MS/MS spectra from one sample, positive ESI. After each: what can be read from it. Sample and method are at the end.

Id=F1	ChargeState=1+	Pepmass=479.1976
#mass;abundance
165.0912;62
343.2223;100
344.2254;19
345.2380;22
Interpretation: Not annotated. Observed at 369 s.

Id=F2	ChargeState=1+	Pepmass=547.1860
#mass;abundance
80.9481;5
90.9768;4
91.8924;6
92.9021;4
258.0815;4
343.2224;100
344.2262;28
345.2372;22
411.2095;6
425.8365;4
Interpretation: Unknown. Observed at 370 s.

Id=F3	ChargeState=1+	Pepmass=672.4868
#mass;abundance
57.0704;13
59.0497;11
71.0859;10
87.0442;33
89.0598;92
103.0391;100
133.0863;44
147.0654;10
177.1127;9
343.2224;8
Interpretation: Likely formula C33H66O12 ([M+NH4]+, ion C33H70NO12+). Class: Carboxylic acids and derivatives. Observed at 372 s.
Assigned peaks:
- m/z 177.1127 C8H17O4+
- m/z 147.0654 C6H11O4+
- m/z 133.0863 C6H13O3+
- m/z 103.0391 C4H7O3+
- m/z 89.0598 C4H9O2+
- m/z 87.0442 C4H7O2+
- m/z 71.0859 C5H11+
- m/z 59.0497 C3H7O+
- m/z 57.0704 C4H9+

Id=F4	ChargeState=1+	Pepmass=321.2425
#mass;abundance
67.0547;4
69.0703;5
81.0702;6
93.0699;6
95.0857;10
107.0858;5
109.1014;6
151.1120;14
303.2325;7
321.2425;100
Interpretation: Composition C20H33O3+; not identified further. Observed at 378 s.
Assigned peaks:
- m/z 321.2425 C20H33O3+ precursor
- m/z 303.2325 C20H31O2+ (H2O lost)
- m/z 151.1120 C10H15O+ (C10H18O2 lost)
- m/z 109.1014 C8H13+
- m/z 107.0858 C8H11+
- m/z 95.0857 C7H11+
- m/z 93.0699 C7H9+
- m/z 81.0702 C6H9+
- m/z 69.0703 C5H9+
- m/z 67.0547 C5H7+

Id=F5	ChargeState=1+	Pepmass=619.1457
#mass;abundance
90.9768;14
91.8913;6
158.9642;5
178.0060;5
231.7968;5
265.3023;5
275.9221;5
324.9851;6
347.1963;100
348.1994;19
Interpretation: Unknown. Observed at 381 s.

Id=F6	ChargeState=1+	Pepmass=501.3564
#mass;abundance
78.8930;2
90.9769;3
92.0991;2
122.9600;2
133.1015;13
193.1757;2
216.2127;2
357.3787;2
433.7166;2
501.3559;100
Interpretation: Not annotated. Observed at 384 s.

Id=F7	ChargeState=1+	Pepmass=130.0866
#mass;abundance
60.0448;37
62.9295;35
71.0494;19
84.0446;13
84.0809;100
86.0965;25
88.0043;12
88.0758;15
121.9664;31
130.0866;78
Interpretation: Likely formula C6H11NO2 ([M+H]+, ion C6H12NO2+). Observed at 390 s.
Assigned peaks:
- m/z 130.0866 C6H12NO2+ precursor
- m/z 88.0758 C4H10NO+ (C2H2O lost)
- m/z 86.0965 C5H12N+ (CO2 lost)
- m/z 84.0809 C5H10N+ (CH2O2 lost)
- m/z 84.0446 C4H6NO+ (C2H6O lost)
- m/z 71.0494 C4H7O+ (C2H5NO lost)
- m/z 60.0448 C2H6NO+ (C4H6O lost)

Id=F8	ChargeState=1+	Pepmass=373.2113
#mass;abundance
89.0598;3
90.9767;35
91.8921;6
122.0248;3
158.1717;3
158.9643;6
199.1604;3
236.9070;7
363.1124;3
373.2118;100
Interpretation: Unknown. Observed at 393 s.

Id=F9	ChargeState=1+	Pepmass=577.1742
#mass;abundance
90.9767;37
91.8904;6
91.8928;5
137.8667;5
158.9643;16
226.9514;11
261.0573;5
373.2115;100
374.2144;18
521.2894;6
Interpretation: Not annotated. Observed at 395 s.

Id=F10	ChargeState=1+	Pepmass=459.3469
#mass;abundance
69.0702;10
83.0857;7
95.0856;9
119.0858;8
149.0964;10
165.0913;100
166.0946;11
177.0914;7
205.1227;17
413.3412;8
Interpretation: Composition C29H47O4+; not identified further. Class: Prenol lipids. Observed at 400 s.
Assigned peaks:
- m/z 413.3412 C28H45O2+ (CH2O2 lost)
- m/z 205.1227 C13H17O2+
- m/z 177.0914 C11H13O2+
- m/z 165.0913 C10H13O2+
- m/z 149.0964 C10H13O+
- m/z 119.0858 C9H11+
- m/z 95.0856 C7H11+
- m/z 83.0857 C6H11+
- m/z 69.0702 C5H9+

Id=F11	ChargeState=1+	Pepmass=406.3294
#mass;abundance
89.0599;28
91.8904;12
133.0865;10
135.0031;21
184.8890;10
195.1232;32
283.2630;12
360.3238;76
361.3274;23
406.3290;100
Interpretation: Likely formula C23H45NO3 ([M+Na]+, ion C23H45NNaO3+). Another ion of the same compound would help confirm this. Observed at 422 s.
Assigned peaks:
- m/z 406.3290 C23H45NNaO3+ precursor
- m/z 360.3238 C22H43NNaO+ (CH2O2 lost)
- m/z 283.2630 C18H35O2+ (C5H10NNaO lost)

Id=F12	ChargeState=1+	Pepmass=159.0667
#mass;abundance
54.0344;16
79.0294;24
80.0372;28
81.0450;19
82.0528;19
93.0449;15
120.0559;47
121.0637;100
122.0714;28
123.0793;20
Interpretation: The ion is best explained as C8H7N4+. Observed at 475 s.
Assigned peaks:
- m/z 120.0559 C6H6N3+ (C2HN lost)
- m/z 93.0449 C5H5N2+ (C3H2N2 lost)
- m/z 81.0450 C4H5N2+ (C4H2N2 lost)
- m/z 80.0372 C4H4N2+•
- m/z 79.0294 C4H3N2+ (C4H4N2 lost)
- m/z 54.0344 C3H4N+ (C5H3N3 lost)

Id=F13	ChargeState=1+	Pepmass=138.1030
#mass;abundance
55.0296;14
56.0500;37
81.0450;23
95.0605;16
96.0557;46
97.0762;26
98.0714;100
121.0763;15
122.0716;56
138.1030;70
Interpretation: Composition C7H12N3+; not identified further. Observed at 482 s.
Assigned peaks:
- m/z 138.1030 C7H12N3+ precursor
- m/z 122.0716 C6H8N3+ (CH4 lost)
- m/z 121.0763 C7H9N2+ (NH3 lost)
- m/z 98.0714 C4H8N3+ (C3H4 lost)
- m/z 97.0762 C5H9N2+ (C2H3N lost)
- m/z 96.0557 C4H6N3+ (C3H6 lost)
- m/z 95.0605 C5H7N2+ (C2H5N lost)
- m/z 81.0450 C4H5N2+ (C3H7N lost)
- m/z 56.0500 C3H6N+ (C4H6N2 lost)
- m/z 55.0296 C2H3N2+ (C5H9N lost)

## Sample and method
Species: Homo sapiens
Instrument: Q Exactive
Study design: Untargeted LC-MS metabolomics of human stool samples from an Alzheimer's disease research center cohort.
Material: stool
Project: U19 Stanford ADRC Samples
